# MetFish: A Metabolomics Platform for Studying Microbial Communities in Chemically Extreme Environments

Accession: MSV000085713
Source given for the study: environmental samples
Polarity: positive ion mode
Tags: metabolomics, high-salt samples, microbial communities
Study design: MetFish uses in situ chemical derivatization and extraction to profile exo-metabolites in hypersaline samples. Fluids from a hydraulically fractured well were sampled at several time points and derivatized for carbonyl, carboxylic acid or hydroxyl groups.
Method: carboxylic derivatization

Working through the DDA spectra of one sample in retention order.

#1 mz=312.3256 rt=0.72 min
> 25 %: 312.3254 [C20H42NO+ (precursor)]. ≤ 5 %: 57.0705 [C4H9+]; 69.0704 [C5H9+]; 71.0857 [C5H11+]; 80.9286; 85.1015 [C6H13+]; 97.1017 [C7H13+]; 140.8690; 221.8533; 300.8692.
Annotation?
The ion is C20H42NO+.

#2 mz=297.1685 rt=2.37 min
> 25 %: 71.0497 [C4H7O+]; 81.0703 [C6H9+]; 85.0653 [C5H9O+]; 93.0702 [C7H9+]; 95.0494 [C6H7O+]; 95.0858 [C7H11+]; 97.0651 [C6H9O+]; 99.0444 [C5H7O2+]; 107.0858 [C8H11+]; 109.0649 [C7H9O+]; 111.0442 [C6H7O2+]; 111.0806 [C7H11O+]; 113.0598 [C6H9O2+]; 119.0855 [C9H11+]; 123.0805 [C8H11O+]; 125.0598 [C7H9O2+]; 127.0753 [C7H11O2+]; 135.0803 [C9H11O+]; 139.0753 [C8H11O2+]; 149.0959 [C10H13O+]; 151.0752 [C9H11O2+]; 153.0908 [C9H13O2+]; 219.1380 [C14H19O2+ loss of C2H6O3]; 243.1376 [C16H19O2+ loss of 3 H2O]; 261.1482 [C16H21O3+ loss of 2 H2O]; 279.1579; 281.0504; 283.0298.
Best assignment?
The ion is C16H25O5+.

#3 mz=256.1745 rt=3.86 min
> 25 %: 57.0706 [C4H9+]; 69.0704 [C5H9+]; 71.0861 [C5H11+]; 83.0860 [C6H11+]; 85.1016 [C6H13+]; 89.0601 [C4H9O2+]; 133.0859 [C6H13O3+]. 5–25 %: 55.0548 [C4H7+]; 59.0498 [C3H7O+]; 67.0549 [C5H7+]; 81.0704 [C6H9+]; 83.0495 [C5H7O+]; 95.0858 [C7H11+]; 97.1016 [C7H13+]; 103.0756 [C5H11O2+]; 105.0334 [C7H5O+]; 109.1011 [C8H13+]; 113.9635; 117.0907 [C6H13O2+]; 123.1168 [C9H15+]; 135.1165; 142.1223; 159.1484; 163.0747; 183.9581; 239.1483. ≤ 5 %: 87.0444 [C4H7O2+]; 107.0855 [C8H11+].
Identity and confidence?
The ion is C10H26NO6+. Another ion of the same compound would help confirm this.
